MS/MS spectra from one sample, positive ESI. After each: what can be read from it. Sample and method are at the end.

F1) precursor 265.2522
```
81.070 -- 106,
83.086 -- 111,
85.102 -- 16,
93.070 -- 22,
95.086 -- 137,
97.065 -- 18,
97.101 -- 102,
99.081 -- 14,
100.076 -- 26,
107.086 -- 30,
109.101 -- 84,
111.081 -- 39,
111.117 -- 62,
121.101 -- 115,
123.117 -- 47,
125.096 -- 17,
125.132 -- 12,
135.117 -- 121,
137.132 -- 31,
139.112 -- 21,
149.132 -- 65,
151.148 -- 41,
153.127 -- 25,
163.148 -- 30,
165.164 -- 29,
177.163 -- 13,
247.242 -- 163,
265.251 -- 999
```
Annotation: The ion is C18H33O+. May be an in-source fragment. (p = 1.00). Eluted at 17.6 min. Energy setting: 25.
Peaks: 81.070 = C6H9+; 83.086 = C6H11+; 85.102 = C6H13+; 93.070 = C7H9+; 95.086 = C7H11+; 97.065 = C6H9O+; 97.101 = C7H13+; 99.081 = C6H11O+; 107.086 = C8H11+; 109.101 = C8H13+; 111.081 = C7H11O+; 111.117 = C8H15+; 121.101 = C9H13+; 123.117 = C9H15+; 125.096 = C8H13O+; 125.132 = C9H17+; 135.117 = C10H15+; 137.132 = C10H17+; 139.112 = C9H15O+; 149.132 = C11H17+; 151.148 = C11H19+; 153.127 = C10H17O+; 163.148 = C12H19+; 165.164 = C12H21+; 177.163 = C13H21+ loss of C5H12O; 247.242 = C18H31+ loss of H2O; 265.251 = C18H33O+ (precursor)

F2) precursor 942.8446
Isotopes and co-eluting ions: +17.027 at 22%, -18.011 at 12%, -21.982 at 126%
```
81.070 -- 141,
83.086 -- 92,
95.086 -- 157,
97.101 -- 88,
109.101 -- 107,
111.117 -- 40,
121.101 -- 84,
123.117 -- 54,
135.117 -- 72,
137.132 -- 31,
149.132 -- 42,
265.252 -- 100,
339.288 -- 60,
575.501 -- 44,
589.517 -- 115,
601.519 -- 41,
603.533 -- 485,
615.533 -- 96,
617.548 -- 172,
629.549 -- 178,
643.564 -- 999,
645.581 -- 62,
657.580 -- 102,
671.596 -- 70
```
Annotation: Tentative composition C60H112NO6+. Eluted at 17.7 min. Energy setting: 25.
Peaks: 81.070 = C6H9+; 83.086 = C6H11+; 95.086 = C7H11+; 97.101 = C7H13+; 109.101 = C8H13+; 121.101 = C9H13+; 123.117 = C9H15+; 135.117 = C10H15+; 149.132 = C11H17+; 265.252 = C18H33O+; 601.519 = C39H69O4+; 603.533 = C39H71O4+; 615.533 = C40H71O4+; 629.549 = C41H73O4+; 643.564 = C42H75O4+; 645.581 = C42H77O4+; 657.580 = C43H77O4+; 671.596 = C44H79O4+

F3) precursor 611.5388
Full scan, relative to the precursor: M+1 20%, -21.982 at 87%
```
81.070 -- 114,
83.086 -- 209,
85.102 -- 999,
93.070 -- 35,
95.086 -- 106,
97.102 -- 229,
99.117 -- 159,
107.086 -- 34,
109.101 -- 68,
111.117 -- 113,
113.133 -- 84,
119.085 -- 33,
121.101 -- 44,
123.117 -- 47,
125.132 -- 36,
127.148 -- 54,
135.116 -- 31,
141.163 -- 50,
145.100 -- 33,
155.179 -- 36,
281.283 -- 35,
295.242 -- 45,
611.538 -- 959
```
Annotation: The ion is C41H71O3+. Another ion of the same compound would help confirm this. (p = 0.91). Eluted at 17.6 min. Energy setting: 25.
Peaks: 81.070 = C6H9+; 83.086 = C6H11+; 85.102 = C6H13+; 95.086 = C7H11+; 97.102 = C7H13+; 99.117 = C7H15+; 109.101 = C8H13+; 111.117 = C8H15+; 113.133 = C8H17+; 121.101 = C9H13+; 123.117 = C9H15+; 127.148 = C9H19+; 141.163 = C10H21+; 295.242 = C22H31+; 611.538 = C41H71O3+ (precursor)

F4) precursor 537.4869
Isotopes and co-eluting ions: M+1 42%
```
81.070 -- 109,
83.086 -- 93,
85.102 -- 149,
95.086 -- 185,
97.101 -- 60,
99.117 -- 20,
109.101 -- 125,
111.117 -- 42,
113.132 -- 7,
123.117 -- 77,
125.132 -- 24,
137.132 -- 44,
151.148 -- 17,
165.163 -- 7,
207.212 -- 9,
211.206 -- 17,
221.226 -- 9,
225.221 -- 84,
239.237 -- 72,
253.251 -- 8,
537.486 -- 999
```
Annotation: Formula only (level 4): ion C34H65O4+; adduct uncertain. Eluted at 17.4 min. Energy setting: 25.
Peaks: 81.070 = C6H9+; 83.086 = C6H11+; 85.102 = C6H13+; 95.086 = C7H11+; 97.101 = C7H13+; 99.117 = C7H15+; 109.101 = C8H13+; 111.117 = C8H15+; 123.117 = C9H15+; 125.132 = C9H17+; 137.132 = C10H17+; 151.148 = C11H19+; 165.163 = C12H21+; 207.212 = C15H27+; 211.206 = C14H27O+; 221.226 = C16H29+; 225.221 = C15H29O+; 239.237 = C16H31O+; 537.486 = C34H65O4+ (precursor)

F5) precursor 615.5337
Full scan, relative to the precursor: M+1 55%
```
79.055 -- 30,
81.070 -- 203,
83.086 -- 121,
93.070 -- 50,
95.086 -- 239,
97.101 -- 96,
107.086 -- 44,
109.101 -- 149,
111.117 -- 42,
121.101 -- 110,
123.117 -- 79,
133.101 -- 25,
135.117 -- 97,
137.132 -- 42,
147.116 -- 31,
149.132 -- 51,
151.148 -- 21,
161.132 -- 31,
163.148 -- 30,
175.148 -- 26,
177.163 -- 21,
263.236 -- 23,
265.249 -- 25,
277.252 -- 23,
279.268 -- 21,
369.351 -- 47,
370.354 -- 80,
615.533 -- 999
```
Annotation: The ion is C40H71O4+. Likely class: Glycerolipids. (p = 0.92). Eluted at 17.4 min. Energy setting: 25.
Peaks: 79.055 = C6H7+; 81.070 = C6H9+; 83.086 = C6H11+; 93.070 = C7H9+; 95.086 = C7H11+; 97.101 = C7H13+; 107.086 = C8H11+; 109.101 = C8H13+; 111.117 = C8H15+; 121.101 = C9H13+; 123.117 = C9H15+; 133.101 = C10H13+; 135.117 = C10H15+; 137.132 = C10H17+; 147.116 = C11H15+; 149.132 = C11H17+; 151.148 = C11H19+; 161.132 = C12H17+; 163.148 = C12H19+; 175.148 = C13H19+; 177.163 = C13H21+; 277.252 = C19H33O+; 279.268 = C19H35O+; 369.351 = C27H45+; 615.533 = C40H71O4+ (precursor)

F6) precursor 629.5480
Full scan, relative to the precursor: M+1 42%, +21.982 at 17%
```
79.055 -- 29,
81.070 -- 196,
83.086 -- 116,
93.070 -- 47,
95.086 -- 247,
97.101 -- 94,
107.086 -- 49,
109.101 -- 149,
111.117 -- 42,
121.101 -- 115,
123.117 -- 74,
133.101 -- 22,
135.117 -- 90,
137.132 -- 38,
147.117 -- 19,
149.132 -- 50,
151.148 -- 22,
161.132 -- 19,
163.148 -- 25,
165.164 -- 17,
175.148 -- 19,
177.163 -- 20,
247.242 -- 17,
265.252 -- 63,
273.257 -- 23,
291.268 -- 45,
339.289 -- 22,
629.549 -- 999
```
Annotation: Tentative composition C41H73O4+. Eluted at 17.6 min. Energy setting: 25.
Peaks: 79.055 = C6H7+; 81.070 = C6H9+; 83.086 = C6H11+; 93.070 = C7H9+; 95.086 = C7H11+; 97.101 = C7H13+; 107.086 = C8H11+; 109.101 = C8H13+; 111.117 = C8H15+; 121.101 = C9H13+; 123.117 = C9H15+; 133.101 = C10H13+; 135.117 = C10H15+; 137.132 = C10H17+; 147.117 = C11H15+; 149.132 = C11H17+; 151.148 = C11H19+; 161.132 = C12H17+; 163.148 = C12H19+; 165.164 = C12H21+; 175.148 = C13H19+; 177.163 = C13H21+; 247.242 = C18H31+; 265.252 = C18H33O+; 273.257 = C20H33+; 291.268 = C20H35O+; 339.289 = C21H39O3+; 629.549 = C41H73O4+ (precursor)

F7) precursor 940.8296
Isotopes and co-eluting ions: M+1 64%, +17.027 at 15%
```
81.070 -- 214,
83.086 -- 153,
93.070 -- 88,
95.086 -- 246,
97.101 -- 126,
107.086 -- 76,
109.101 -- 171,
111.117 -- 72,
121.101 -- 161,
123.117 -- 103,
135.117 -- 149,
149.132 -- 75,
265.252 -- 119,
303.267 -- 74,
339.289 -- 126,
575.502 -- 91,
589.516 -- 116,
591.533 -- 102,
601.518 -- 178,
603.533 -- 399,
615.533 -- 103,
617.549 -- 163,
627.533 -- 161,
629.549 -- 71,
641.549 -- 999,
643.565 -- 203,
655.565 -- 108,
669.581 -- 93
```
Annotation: Lipid: TG 57:5 (C60H106O6, [M+NH4]+). Eluted at 17.5 min. Energy setting: 25.
Peaks: 81.070 = C6H9+; 83.086 = C6H11+; 93.070 = C7H9+; 95.086 = C7H11+; 97.101 = C7H13+; 107.086 = C8H11+; 109.101 = C8H13+; 111.117 = C8H15+; 121.101 = C9H13+; 123.117 = C9H15+; 135.117 = C10H15+; 149.132 = C11H17+; 265.252 = C18H33O+; 339.289 = C21H39O3+; 591.533 = C38H71O4+; 601.518 = C39H69O4+; 603.533 = C39H71O4+; 615.533 = C40H71O4+; 627.533 = C41H71O4+; 629.549 = C41H73O4+; 641.549 = C42H73O4+; 643.565 = C42H75O4+; 655.565 = C43H75O4+; 669.581 = C44H77O4+

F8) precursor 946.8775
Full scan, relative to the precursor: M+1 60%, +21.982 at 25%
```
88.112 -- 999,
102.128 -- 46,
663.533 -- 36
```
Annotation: The ion is C60H116NO6+. Likely class: Glycerolipids. (p = 0.92). Eluted at 17.5 min. Energy setting: 25.

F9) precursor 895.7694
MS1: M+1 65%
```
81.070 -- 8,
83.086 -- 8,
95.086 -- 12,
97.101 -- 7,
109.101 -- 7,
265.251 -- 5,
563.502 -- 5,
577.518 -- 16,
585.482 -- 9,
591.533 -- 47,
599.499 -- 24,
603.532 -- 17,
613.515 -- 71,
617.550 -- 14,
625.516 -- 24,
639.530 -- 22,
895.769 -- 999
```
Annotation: Ion C56H104NaO6+, likely [M+Na]+ of C56H104O6; structure open. Likely class: Glycerolipids. (p = 0.96). Eluted at 17.7 min. Energy setting: 25.
Peaks: 81.070 = C6H9+; 83.086 = C6H11+; 95.086 = C7H11+; 97.101 = C7H13+; 109.101 = C8H13+; 265.251 = C16H34NaO+; 563.502 = C34H68NaO4+; 599.499 = C37H68NaO4+; 603.532 = C37H72NaO4+; 613.515 = C38H70NaO4+; 625.516 = C39H70NaO4+; 895.769 = C56H104NaO6+ (precursor)

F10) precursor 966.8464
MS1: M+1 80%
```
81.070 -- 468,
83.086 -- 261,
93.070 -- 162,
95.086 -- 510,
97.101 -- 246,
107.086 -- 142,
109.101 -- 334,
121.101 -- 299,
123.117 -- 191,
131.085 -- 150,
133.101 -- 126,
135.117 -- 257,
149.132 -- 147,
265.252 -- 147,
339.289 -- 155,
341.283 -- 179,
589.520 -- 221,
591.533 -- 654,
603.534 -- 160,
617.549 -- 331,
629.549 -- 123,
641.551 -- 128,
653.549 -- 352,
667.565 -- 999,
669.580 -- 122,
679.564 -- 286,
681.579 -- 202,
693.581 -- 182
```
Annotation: The ion is C62H112NO6+. Likely class: Glycerolipids. (p = 0.98). Eluted at 17.6 min. Energy setting: 25.
Peaks: 81.070 = C6H9+; 83.086 = C6H11+; 93.070 = C7H9+; 95.086 = C7H11+; 97.101 = C7H13+; 107.086 = C8H11+; 109.101 = C8H13+; 121.101 = C9H13+; 123.117 = C9H15+; 131.085 = C10H11+; 133.101 = C10H13+; 135.117 = C10H15+; 149.132 = C11H17+; 265.252 = C18H33O+; 339.289 = C21H39O3+; 341.283 = C24H37O+; 589.520 = C38H69O4+; 591.533 = C38H71O4+; 603.534 = C39H71O4+; 617.549 = C40H73O4+; 629.549 = C41H73O4+; 641.551 = C42H73O4+; 653.549 = C43H73O4+; 667.565 = C44H75O4+; 669.580 = C44H77O4+; 693.581 = C46H77O4+

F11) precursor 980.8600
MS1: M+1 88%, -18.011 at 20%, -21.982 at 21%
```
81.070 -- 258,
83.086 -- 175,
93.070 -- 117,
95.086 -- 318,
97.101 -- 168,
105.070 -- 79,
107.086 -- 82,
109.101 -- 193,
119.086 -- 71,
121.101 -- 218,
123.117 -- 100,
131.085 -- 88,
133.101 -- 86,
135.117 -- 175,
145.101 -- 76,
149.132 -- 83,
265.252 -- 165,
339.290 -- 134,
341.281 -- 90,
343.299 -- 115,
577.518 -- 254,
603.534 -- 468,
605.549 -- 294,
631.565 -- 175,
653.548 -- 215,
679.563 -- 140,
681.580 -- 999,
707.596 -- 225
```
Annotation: [M+NH4]+ of TG 60:6, C63H110O6 (rule-based lipid annotation). Eluted at 17.7 min. Energy setting: 25.
Peaks: 81.070 = C6H9+; 83.086 = C6H11+; 93.070 = C7H9+; 95.086 = C7H11+; 97.101 = C7H13+; 105.070 = C8H9+; 107.086 = C8H11+; 109.101 = C8H13+; 119.086 = C9H11+; 121.101 = C9H13+; 123.117 = C9H15+; 131.085 = C10H11+; 133.101 = C10H13+; 135.117 = C10H15+; 145.101 = C11H13+; 149.132 = C11H17+; 265.252 = C18H33O+; 339.290 = C21H39O3+; 343.299 = C24H39O+; 577.518 = C37H69O4+; 603.534 = C39H71O4+; 605.549 = C39H73O4+; 631.565 = C41H75O4+; 681.580 = C45H77O4+; 707.596 = C47H79O4+

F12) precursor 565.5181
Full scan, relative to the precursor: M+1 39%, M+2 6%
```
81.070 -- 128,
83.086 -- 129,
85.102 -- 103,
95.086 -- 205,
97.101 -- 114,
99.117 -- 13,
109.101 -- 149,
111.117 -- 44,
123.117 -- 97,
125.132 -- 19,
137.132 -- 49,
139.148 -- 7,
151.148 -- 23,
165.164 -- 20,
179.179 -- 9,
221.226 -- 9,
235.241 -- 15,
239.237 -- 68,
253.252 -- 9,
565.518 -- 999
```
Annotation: The ion is C36H69O4+. Likely class: Glycerolipids. (p = 1.00). Eluted at 17.7 min. Energy setting: 25.
Peaks: 81.070 = C6H9+; 83.086 = C6H11+; 85.102 = C6H13+; 95.086 = C7H11+; 97.101 = C7H13+; 99.117 = C7H15+; 109.101 = C8H13+; 111.117 = C8H15+; 123.117 = C9H15+; 125.132 = C9H17+; 137.132 = C10H17+; 151.148 = C11H19+; 165.164 = C12H21+; 179.179 = C13H23+; 221.226 = C16H29+; 235.241 = C17H31+; 239.237 = C16H31O+; 565.518 = C36H69O4+ (precursor)

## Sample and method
Source: Homo sapiens
Acquired on: ABI Sciex 6600 TripleTOF
Study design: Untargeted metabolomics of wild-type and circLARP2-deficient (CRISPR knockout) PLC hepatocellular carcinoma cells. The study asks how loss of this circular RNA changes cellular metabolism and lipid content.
Genotype: circLARP2 knockout
Material: Cultured cells
Strain: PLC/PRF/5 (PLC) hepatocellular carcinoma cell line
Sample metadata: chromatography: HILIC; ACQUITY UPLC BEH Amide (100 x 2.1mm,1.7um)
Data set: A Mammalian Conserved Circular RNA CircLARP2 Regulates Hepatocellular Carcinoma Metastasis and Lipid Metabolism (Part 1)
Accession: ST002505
